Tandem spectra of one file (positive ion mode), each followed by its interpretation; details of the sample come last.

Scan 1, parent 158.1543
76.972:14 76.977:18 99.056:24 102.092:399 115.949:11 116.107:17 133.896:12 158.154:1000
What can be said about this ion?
Ion C9H20NO+, likely [M+H]+ of C9H19NO; structure open. Retention time: 784 s.
Assigned peaks: 102.092 C5H12NO+ loss of C4H8; 116.107 C6H14NO+ loss of C3H6; 158.154 C9H20NO+ precursor
Structure candidates for C9H19NO [M+H]+, most likely first: 0.10 N-(2-methylpropyl)pentanamide, CCCCC(=O)NCC(C)C; 0.90 other

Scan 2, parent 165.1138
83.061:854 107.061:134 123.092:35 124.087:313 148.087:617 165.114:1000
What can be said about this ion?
The ion is C8H13N4+. Retention time: 779 s.
Assigned peaks: 83.061 C4H7N2+ loss of C4H6N2; 107.061 C6H7N2+ loss of C2H6N2; 123.092 C7H11N2+ loss of CH2N2; 124.087 C6H10N3+ loss of C2H3N; 148.087 C8H10N3+ loss of NH3; 165.114 C8H13N4+ precursor

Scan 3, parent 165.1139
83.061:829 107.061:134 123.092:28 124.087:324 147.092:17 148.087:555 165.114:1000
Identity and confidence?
The ion is C8H13N4+. Retention time: 789 s.
Assigned peaks: 83.061 C4H7N2+ loss of C4H6N2; 107.061 C6H7N2+ loss of C2H6N2; 124.087 C6H10N3+ loss of C2H3N; 148.087 C8H10N3+ loss of NH3; 165.114 C8H13N4+ precursor

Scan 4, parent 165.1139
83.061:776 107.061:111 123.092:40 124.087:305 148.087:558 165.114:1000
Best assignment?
The ion is C8H13N4+. Retention time: 784 s.
Assigned peaks: 83.061 C4H7N2+ loss of C4H6N2; 107.061 C6H7N2+ loss of C2H6N2; 123.092 C7H11N2+ loss of CH2N2; 124.087 C6H10N3+ loss of C2H3N; 148.087 C8H10N3+ loss of NH3; 165.114 C8H13N4+ precursor

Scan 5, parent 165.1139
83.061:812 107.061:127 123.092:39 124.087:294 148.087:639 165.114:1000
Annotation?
The ion is C8H13N4+. Retention time: 774 s.
Assigned peaks: 83.061 C4H7N2+ loss of C4H6N2; 107.061 C6H7N2+ loss of C2H6N2; 123.092 C7H11N2+ loss of CH2N2; 124.087 C6H10N3+ loss of C2H3N; 148.087 C8H10N3+ loss of NH3; 165.114 C8H13N4+ precursor

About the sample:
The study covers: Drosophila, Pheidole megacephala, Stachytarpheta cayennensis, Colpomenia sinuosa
MS platform: Q Exactive
Method: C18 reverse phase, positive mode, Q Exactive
Latitude and longitude as deposited: 21.64 N, 158.06 W
Extract: methanol-water (7:3)
Title: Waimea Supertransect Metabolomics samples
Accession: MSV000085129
